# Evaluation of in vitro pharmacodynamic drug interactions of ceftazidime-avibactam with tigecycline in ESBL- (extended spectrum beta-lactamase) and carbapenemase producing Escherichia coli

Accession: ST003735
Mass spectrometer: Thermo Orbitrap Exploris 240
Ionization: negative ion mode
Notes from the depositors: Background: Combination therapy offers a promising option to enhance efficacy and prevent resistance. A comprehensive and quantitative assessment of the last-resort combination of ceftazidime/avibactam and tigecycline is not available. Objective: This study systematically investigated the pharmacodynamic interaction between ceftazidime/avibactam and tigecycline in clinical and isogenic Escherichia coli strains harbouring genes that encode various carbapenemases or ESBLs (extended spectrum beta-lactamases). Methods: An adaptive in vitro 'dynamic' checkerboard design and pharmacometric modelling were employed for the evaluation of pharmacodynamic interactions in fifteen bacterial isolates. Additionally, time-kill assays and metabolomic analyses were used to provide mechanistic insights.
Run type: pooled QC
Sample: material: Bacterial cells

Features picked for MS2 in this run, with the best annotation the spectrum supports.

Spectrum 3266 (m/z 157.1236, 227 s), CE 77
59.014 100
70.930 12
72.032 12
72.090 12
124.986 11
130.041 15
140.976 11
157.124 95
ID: C9H17O2-; most likely C9H18O2 as [M-H]-. No structure assigned. Estimated probability 0.94.
Annotated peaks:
  m/z 59.014 C2H3O2-
  m/z 157.124 precursor
Candidates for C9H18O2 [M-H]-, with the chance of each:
  Heptyl acetate, CCCCCCCOC(C)=O, p=0.08
  Methyl n-octanoate, CCCCCCCC(=O)OC, p=0.08
  3,5,5-trimethyl-hexanoic acid, CC(CC(=O)O)CC(C)(C)C, p=0.04
  4-Methyl-octanoic Acid, CCCCC(C)CCC(=O)O, p=0.04
  other, p=0.76

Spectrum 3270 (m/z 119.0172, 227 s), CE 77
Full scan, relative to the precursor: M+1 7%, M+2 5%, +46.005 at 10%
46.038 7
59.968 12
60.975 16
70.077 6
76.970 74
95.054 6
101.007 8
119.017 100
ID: Best ion formula, uncertain: C4H7O2S-. Likely class: Sulfonyls. Estimated probability 0.51.
Annotated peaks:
  m/z 60.975 CHOS-
  m/z 76.970 CHO2S-
  m/z 101.007 C4H5OS-
  m/z 119.017 precursor

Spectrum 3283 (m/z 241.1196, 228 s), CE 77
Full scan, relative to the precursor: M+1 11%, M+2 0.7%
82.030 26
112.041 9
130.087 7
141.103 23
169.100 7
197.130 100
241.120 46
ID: C11H17N2O4-; most likely C11H18N2O4 as [M-H]-. No structure assigned. Likely class: Carboxylic acids and derivatives. Estimated probability 1.00.
Annotated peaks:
  m/z 82.030 C4H4NO-
  m/z 112.041 C5H6NO2-
  m/z 130.087 C6H12NO2-
  m/z 141.103 C7H13N2O-
  m/z 197.130 C10H17N2O2-
  m/z 241.120 precursor
Candidates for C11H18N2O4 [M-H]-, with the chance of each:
  Pyroglutamylleucine, CC(C)CC(NC(=O)C1CCC(=O)N1)C(=O)O, p=0.41
  PyroglutamylIsoleucine, CCC(C)C(NC(=O)C1CCC(=O)N1)C(=O)O, p=0.28
  2-[(5-oxopyrrolidine-2-carbonyl)amino]hexanoic acid, CCCCC(NC(=O)C1CCC(=O)N1)C(=O)O, p=0.05
  other, p=0.26

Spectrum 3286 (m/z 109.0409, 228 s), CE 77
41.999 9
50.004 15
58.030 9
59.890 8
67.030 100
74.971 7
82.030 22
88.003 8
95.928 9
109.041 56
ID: C5H5N2O-; most likely C5H6N2O as [M-H]-. No structure assigned. Estimated probability 0.97.
Annotated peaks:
  m/z 41.999 CNO-
  m/z 50.004 C3N-
  m/z 67.030 C3H3N2-
  m/z 82.030 C4H4NO-
  m/z 109.041 precursor
Candidates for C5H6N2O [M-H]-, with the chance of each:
  N-[(Z)-2-cyanoethenyl]acetamide, CC(=O)NC=CC#N, p=0.36
  N-(1-cyanoethenyl)acetamide, C=C(C#N)NC(C)=O, p=0.12
  1-Acetylimidazole, CC(=O)n1ccnc1, p=0.04
  other, p=0.48

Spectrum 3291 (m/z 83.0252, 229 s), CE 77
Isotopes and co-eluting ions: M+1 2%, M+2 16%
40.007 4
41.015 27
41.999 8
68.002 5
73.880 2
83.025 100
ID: C3H3N2O-; most likely C3H4N2O as [M-H]-. No structure assigned. Estimated probability 0.97.
Annotated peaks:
  m/z 41.999 CNO-
  m/z 68.002 C2N2O-•
  m/z 83.025 precursor
Candidates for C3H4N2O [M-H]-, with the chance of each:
  N-cyanoacetamide, CC(=O)NC#N, p=0.43
  other, p=0.57
